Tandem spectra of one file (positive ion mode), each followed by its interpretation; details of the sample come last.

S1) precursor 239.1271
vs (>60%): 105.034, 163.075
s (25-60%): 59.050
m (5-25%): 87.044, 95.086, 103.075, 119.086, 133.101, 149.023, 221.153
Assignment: C13H19O4+; most likely C13H18O4 as [M+H]+. No structure assigned. Estimated probability 0.93. It comes off at 8.2 min.
Structure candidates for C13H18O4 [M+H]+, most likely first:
  2-[2-(2-methoxyethoxy)ethoxy]-1-phenylethanone, COCCOCCOCC(=O)c1ccccc1 0.14
  1-(2-hydroxypropoxy)propan-2-yl benzoate, CC(O)COCC(C)OC(=O)c1ccccc1 0.09
  something else 0.77
Peak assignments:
  163.075 = C10H11O2+ (C3H8O2 lost)
  133.101 = C10H13+ (C3H6O4 lost)
  119.086 = C9H11+ (C4H8O4 lost)
  105.034 = C7H5O+ (C6H14O3 lost)
  103.075 = C5H11O2+ (C8H8O2 lost)
  95.086 = C7H11+ (C6H8O4 lost)
  87.044 = C4H7O2+ (C9H12O2 lost)
  59.050 = C3H7O+ (C10H12O3 lost)

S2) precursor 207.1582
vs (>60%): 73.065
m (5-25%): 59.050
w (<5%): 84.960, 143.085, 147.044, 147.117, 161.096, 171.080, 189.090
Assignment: C10H23O4+; most likely C10H22O4 as [M+H]+. No structure assigned. Class: Organooxygen compounds. Estimated probability 0.96. It comes off at 8.2 min.
Structure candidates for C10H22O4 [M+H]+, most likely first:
  COCC(C)OCC(C)OCC(C)O 0.44
  2-[2-(2-methoxypropoxy)propoxy]propan-1-ol, COC(C)COC(C)COC(C)CO 0.04
  something else 0.52
Peak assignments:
  73.065 = C4H9O+ (C6H14O3 lost)
  59.050 = C3H7O+ (C7H16O3 lost)

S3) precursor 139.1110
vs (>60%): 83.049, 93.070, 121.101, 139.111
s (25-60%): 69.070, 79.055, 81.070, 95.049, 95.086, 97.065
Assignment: Composition C9H15O+; not identified further. Estimated probability 1.00. It comes off at 8.2 min.
Peak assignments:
  139.111 = precursor
  121.101 = C9H13+ (H2O lost)
  97.065 = C6H9O+ (C3H6 lost)
  95.086 = C7H11+ (C2H4O lost)
  95.049 = C6H7O+ (C3H8 lost)
  93.070 = C7H9+ (C2H6O lost)
  83.049 = C5H7O+ (C4H8 lost)
  81.070 = C6H9+ (C3H6O lost)
  79.055 = C6H7+ (C3H8O lost)
  69.070 = C5H9+ (C4H6O lost)

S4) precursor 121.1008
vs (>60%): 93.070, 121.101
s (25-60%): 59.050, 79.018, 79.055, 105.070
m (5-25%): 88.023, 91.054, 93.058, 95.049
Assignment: Composition C9H13+; not identified further. Estimated probability 0.97. It comes off at 8.2 min.
Peak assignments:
  121.101 = precursor
  105.070 = C8H9+ (CH4 lost)
  93.070 = C7H9+ (C2H4 lost)
  91.054 = C7H7+ (C2H6 lost)
  79.055 = C6H7+ (C3H6 lost)

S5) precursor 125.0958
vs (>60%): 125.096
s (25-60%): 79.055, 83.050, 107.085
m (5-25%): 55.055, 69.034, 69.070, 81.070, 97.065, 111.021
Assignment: Composition C8H13O+; not identified further. Estimated probability 1.00. It comes off at 8.2 min.
Peak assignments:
  125.096 = precursor
  107.085 = C8H11+ (H2O lost)
  97.065 = C6H9O+ (C2H4 lost)
  83.050 = C5H7O+ (C3H6 lost)
  81.070 = C6H9+ (C2H4O lost)
  79.055 = C6H7+ (C2H6O lost)
  69.070 = C5H9+ (C3H4O lost)
  69.034 = C4H5O+ (C4H8 lost)
  55.055 = C4H7+ (C4H6O lost)

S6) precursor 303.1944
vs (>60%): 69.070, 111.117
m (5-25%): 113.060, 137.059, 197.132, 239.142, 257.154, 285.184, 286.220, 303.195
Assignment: Composition C19H27O3+; not identified further. Estimated probability 0.99. It comes off at 8.2 min.
Peak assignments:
  303.195 = precursor
  285.184 = C19H25O2+ (H2O lost)
  257.154 = C17H21O2+ (C2H6O lost)
  239.142 = C17H19O+ (C2H8O2 lost)
  197.132 = C15H17+ (C4H10O3 lost)
  137.059 = C8H9O2+ (C11H18O lost)
  113.060 = C6H9O2+ (C13H18O lost)
  111.117 = C8H15+ (C11H12O3 lost)
  69.070 = C5H9+

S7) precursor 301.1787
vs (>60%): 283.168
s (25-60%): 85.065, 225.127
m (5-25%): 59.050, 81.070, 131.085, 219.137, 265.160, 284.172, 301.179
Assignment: Composition C19H25O3+; not identified further. Estimated probability 1.00. It comes off at 8.2 min.
Peak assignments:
  301.179 = precursor
  283.168 = C19H23O2+ (H2O lost)
  225.127 = C16H17O+ (C3H8O2 lost)
  131.085 = C10H11+ (C9H14O3 lost)
  85.065 = C5H9O+
  81.070 = C6H9+
  59.050 = C3H7O+

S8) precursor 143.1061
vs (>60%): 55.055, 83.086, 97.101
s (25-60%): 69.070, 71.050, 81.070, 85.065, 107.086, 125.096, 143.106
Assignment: C8H15O2+; most likely C8H14O2 as [M+H]+. No structure assigned. Estimated probability 0.95. It comes off at 8.2 min.
Structure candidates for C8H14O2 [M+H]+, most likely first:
  CCCC1CCCC(=O)O1 0.14
  Cyclohexyl acetate, CC(=O)OC1CCCCC1 0.07
  hex-2-enyl acetate, CCCC=CCOC(C)=O 0.03
  something else 0.76
Peak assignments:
  143.106 = precursor
  125.096 = C8H13O+ (H2O lost)
  107.086 = C8H11+ (2 H2O lost)
  97.101 = C7H13+ (CH2O2 lost)
  85.065 = C5H9O+ (C3H6O lost)
  83.086 = C6H11+ (C2H4O2 lost)
  81.070 = C6H9+ (C2H6O2 lost)
  71.050 = C4H7O+ (C4H8O lost)
  69.070 = C5H9+ (C3H6O2 lost)
  55.055 = C4H7+ (C4H8O2 lost)

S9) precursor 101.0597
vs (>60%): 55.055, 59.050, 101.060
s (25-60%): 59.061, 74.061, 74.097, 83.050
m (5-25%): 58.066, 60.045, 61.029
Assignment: C5H9O2+; most likely C5H8O2 as [M+H]+. No structure assigned. Estimated probability 0.95. It comes off at 8.3 min.
Structure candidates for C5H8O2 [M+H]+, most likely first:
  Acetylacetone, CC(=O)CC(C)=O 0.18
  4-Oxopentanal, CC(=O)CCC=O 0.10
  Glutaraldehyde, O=CCCCC=O 0.09
  something else 0.63
Peak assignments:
  101.060 = precursor
  83.050 = C5H7O+ (H2O lost)
  61.029 = C2H5O2+ (C3H4 lost)
  59.050 = C3H7O+ (C2H2O lost)
  55.055 = C4H7+ (CH2O2 lost)

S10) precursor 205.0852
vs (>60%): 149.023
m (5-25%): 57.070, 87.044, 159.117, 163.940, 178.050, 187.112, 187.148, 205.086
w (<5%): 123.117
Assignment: Composition C12H13O3+; not identified further. Estimated probability 1.00. It comes off at 8.3 min.
Peak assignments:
  205.086 = precursor
  149.023 = C8H5O3+ (C4H8 lost)
  87.044 = C4H7O2+ (C8H6O lost)
  57.070 = C4H9+ (C8H4O3 lost)

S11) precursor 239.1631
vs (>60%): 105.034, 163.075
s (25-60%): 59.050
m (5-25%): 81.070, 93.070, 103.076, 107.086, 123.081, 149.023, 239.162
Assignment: Ion formula probably C14H23O3+. Estimated probability 0.83. It comes off at 8.3 min.
Peak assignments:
  239.162 = precursor
  123.081 = C8H11O+ (C6H12O2 lost)
  107.086 = C8H11+ (C6H12O3 lost)
  105.034 = C7H5O+ (C7H18O2 lost)
  103.076 = C5H11O2+ (C9H12O lost)
  93.070 = C7H9+ (C7H14O3 lost)
  81.070 = C6H9+ (C8H14O3 lost)
  59.050 = C3H7O+ (C11H16O2 lost)

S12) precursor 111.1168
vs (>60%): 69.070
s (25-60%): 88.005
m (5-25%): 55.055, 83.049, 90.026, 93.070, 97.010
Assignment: Composition C8H15+; not identified further. Estimated probability 1.00. It comes off at 8.3 min.
Peak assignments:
  69.070 = C5H9+ (C3H6 lost)
  55.055 = C4H7+ (C4H8 lost)

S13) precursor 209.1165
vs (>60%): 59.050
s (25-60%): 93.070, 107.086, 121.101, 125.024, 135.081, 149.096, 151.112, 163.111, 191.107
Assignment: Composition C12H17O3+; not identified further. Possibly formed in the source. Estimated probability 1.00. It comes off at 8.3 min.
Peak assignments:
  191.107 = C12H15O2+ (H2O lost)
  163.111 = C11H15O+ (CH2O2 lost)
  151.112 = C10H15O+ (C2H2O2 lost)
  149.096 = C10H13O+ (C2H4O2 lost)
  135.081 = C9H11O+ (C3H6O2 lost)
  125.024 = C6H5O3+ (C6H12 lost)
  121.101 = C9H13+ (C3H4O3 lost)
  107.086 = C8H11+ (C4H6O3 lost)
  93.070 = C7H9+ (C5H8O3 lost)
  59.050 = C3H7O+ (C9H10O2 lost)

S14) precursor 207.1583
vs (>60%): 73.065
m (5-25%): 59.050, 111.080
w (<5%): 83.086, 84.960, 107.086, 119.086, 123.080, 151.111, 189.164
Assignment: C10H23O4+; most likely C10H22O4 as [M+H]+. No structure assigned. Class: Organooxygen compounds. Estimated probability 0.96. It comes off at 8.4 min.
Structure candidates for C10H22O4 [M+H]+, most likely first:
  COCC(C)OCC(C)OCC(C)O 0.44
  2-[2-(2-methoxypropoxy)propoxy]propan-1-ol, COC(C)COC(C)COC(C)CO 0.04
  something else 0.52
Peak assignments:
  123.080 = C8H11O+ (C2H12O3 lost)
  111.080 = C7H11O+ (C3H12O3 lost)
  83.086 = C6H11+ (C4H12O4 lost)
  73.065 = C4H9O+ (C6H14O3 lost)
  59.050 = C3H7O+ (C7H16O3 lost)

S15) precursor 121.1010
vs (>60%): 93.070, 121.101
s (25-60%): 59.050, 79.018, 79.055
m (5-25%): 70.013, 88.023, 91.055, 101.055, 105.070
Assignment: Composition C9H13+; not identified further. Estimated probability 0.97. It comes off at 8.4 min.
Peak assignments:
  121.101 = precursor
  105.070 = C8H9+ (CH4 lost)
  93.070 = C7H9+ (C2H4 lost)
  91.055 = C7H7+ (C2H6 lost)
  79.055 = C6H7+ (C3H6 lost)

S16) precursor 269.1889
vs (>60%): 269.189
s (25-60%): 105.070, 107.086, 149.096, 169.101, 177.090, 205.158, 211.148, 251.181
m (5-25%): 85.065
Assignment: Composition C19H25O+; not identified further. Estimated probability 0.98. It comes off at 8.4 min.
Peak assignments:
  269.189 = precursor
  211.148 = C16H19+ (C3H6O lost)
  205.158 = C14H21O+ (C5H4 lost)
  169.101 = C13H13+ (C6H12O lost)
  149.096 = C10H13O+ (C9H12 lost)
  107.086 = C8H11+ (C11H14O lost)
  105.070 = C8H9+ (C11H16O lost)
  85.065 = C5H9O+ (C14H16 lost)

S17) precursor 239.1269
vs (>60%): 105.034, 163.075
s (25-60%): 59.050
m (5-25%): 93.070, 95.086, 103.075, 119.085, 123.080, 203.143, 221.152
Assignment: C13H19O4+; most likely C13H18O4 as [M+H]+. No structure assigned. Class: Benzene and substituted derivatives. Estimated probability 0.95. It comes off at 8.4 min.
Structure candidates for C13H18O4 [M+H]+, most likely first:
  1-(2-hydroxypropoxy)propan-2-yl benzoate, CC(O)COCC(C)OC(=O)c1ccccc1 0.10
  something else 0.90
Peak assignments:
  163.075 = C10H11O2+ (C3H8O2 lost)
  123.080 = C8H11O+ (C5H8O3 lost)
  119.085 = C9H11+ (C4H8O4 lost)
  105.034 = C7H5O+ (C6H14O3 lost)
  103.075 = C5H11O2+ (C8H8O2 lost)
  95.086 = C7H11+ (C6H8O4 lost)
  93.070 = C7H9+ (C6H10O4 lost)
  59.050 = C3H7O+ (C10H12O3 lost)

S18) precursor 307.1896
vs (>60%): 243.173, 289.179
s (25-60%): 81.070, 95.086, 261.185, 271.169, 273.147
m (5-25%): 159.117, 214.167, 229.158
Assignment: Composition C18H27O4+; not identified further. Estimated probability 0.99. It comes off at 8.5 min.
Peak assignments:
  289.179 = C18H25O3+ (H2O lost)
  273.147 = C17H21O3+ (CH6O lost)
  271.169 = C18H23O2+ (2 H2O lost)
  261.185 = C17H25O2+ (CH2O2 lost)
  243.173 = C17H23O+ (CH2O2 + H2O lost)
  229.158 = C16H21O+ (C2H6O3 lost)
  159.117 = C12H15+ (C6H12O4 lost)
  95.086 = C7H11+
  81.070 = C6H9+

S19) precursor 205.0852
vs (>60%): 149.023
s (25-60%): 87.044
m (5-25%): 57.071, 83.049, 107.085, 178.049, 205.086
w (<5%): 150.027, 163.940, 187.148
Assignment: Composition C12H13O3+; not identified further. Estimated probability 1.00. It comes off at 8.5 min.
Peak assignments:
  205.086 = precursor
  149.023 = C8H5O3+ (C4H8 lost)
  107.085 = C8H11+ (C4H2O3 lost)
  87.044 = C4H7O2+ (C8H6O lost)
  83.049 = C5H7O+ (C7H6O2 lost)
  57.071 = C4H9+ (C8H4O3 lost)

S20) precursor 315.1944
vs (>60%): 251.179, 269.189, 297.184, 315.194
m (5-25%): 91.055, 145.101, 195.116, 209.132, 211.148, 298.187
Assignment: Composition C20H27O3+; not identified further. Class: Prenol lipids. Possibly formed in the source. Estimated probability 1.00. It comes off at 8.5 min.
Peak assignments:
  315.194 = precursor
  297.184 = C20H25O2+ (H2O lost)
  269.189 = C19H25O+ (CH2O2 lost)
  251.179 = C19H23+ (CH2O2 + H2O lost)
  211.148 = C16H19+ (C4H8O3 lost)
  209.132 = C16H17+ (C4H10O3 lost)
  195.116 = C15H15+ (C5H12O3 lost)
  145.101 = C11H13+ (C9H14O3 lost)
  91.055 = C7H7+

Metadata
Listed for the study as a whole: Bacteria, Fungi
Instrument: Q Exactive Plus
This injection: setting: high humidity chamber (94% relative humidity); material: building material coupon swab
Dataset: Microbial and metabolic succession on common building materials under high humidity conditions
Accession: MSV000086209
